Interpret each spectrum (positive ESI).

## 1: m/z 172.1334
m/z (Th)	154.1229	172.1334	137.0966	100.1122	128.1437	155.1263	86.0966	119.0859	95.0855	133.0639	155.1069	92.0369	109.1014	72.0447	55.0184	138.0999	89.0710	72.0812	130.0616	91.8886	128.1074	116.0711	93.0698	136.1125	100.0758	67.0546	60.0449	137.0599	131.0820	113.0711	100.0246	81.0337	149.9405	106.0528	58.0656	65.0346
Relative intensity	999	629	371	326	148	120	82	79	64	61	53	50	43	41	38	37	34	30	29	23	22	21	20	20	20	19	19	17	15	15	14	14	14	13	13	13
assignment	C9H16NO+	precursor	C9H13O+	-	-	-	-	C9H11+	C7H11+	-	C9H15O2+	-	C8H13+	-	C3H3O+	-	-	-	-	-	-	-	C7H9+	C9H14N+	-	C5H7+	-	-	-	-	-	-	-	-	-	-
Result: C9H17NO2, [M+H]+: gabapentin or an isomer (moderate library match). NCC1(CC(=O)O)CCCCC1. Class: Carboxylic acids and derivatives. It comes off at 498 s.

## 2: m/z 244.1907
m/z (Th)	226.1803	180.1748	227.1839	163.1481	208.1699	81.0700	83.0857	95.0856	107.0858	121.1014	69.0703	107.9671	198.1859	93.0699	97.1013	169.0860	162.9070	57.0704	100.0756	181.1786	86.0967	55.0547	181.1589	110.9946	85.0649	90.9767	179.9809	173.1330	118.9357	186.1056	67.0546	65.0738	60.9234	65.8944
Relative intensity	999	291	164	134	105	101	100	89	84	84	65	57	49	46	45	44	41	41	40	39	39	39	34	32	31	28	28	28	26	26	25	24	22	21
assignment	C13H24NO2+	C12H22N+	-	C12H19+	C13H22NO+	C6H9+	C6H11+	C7H11+	C8H11+	C9H13+	C5H9+	-	C12H24NO+	C7H9+	C7H13+	-	-	C4H9+	C5H10NO+	-	-	-	-	-	-	-	-	-	-	-	-	-	-	-
Result: Likely formula C13H25NO3 ([M+H]+, ion C13H26NO3+). Likely class: Fatty Acyls. Estimated probability 0.95. It comes off at 499 s.
Chance of each structure for C13H25NO3 [M+H]+: 13-amino-13-oxotridecanoic acid, NC(=O)CCCCCCCCCCCC(=O)O (in silico), p=0.21 | something else, p=0.79

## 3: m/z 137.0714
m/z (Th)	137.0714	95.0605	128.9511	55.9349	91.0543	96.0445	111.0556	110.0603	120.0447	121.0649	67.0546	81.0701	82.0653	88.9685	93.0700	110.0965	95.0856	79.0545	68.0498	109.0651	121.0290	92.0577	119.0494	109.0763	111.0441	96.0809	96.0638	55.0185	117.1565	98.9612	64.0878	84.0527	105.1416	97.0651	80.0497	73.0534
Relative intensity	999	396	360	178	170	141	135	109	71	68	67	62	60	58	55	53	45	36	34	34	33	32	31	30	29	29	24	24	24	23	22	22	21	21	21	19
assignment	precursor	C5H7N2+	-	-	-	C5H6NO+	C5H7N2O+	C6H8NO+	C7H6NO+	-	C5H7+	C6H9+	C5H8N+	-	-	-	-	C6H7+	C4H6N+	-	-	-	-	C6H9N2+	-	-	-	C3H3O+	-	-	-	-	-	C6H9O+	C5H6N+	-
Result: Composition C7H9N2O+; not identified further. Estimated probability 0.91. It comes off at 571 s.

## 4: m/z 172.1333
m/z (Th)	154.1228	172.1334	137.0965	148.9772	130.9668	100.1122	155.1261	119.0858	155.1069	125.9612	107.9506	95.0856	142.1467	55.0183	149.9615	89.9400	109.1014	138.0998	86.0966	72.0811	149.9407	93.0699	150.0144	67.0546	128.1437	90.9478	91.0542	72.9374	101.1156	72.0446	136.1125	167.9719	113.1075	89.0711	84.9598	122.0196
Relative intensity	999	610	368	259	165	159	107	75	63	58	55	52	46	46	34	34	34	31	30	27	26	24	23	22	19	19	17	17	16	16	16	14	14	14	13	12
assignment	C9H16NO+	precursor	C9H13O+	-	-	-	-	C9H11+	C9H15O2+	-	-	C7H11+	-	C3H3O+	-	-	C8H13+	-	-	-	-	C7H9+	-	C5H7+	-	-	C7H7+	-	-	-	C9H14N+	-	-	-	-	-
Result: Level 3: C9H17NO2 | [M+H]+ | gabapentin or isomer | NCC1(CC(=O)O)CCCCC1. Compound class: Organic acids and derivatives / Carboxylic acids and derivatives. It comes off at 596 s.

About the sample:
Sample origin: Homo sapiens
Acquired on: Q Exactive
Preparation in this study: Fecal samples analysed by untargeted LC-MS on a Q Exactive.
Clinical group: inflammatory bowel disease
Material: feces
Study: IBD Stool Samples Metabolomics
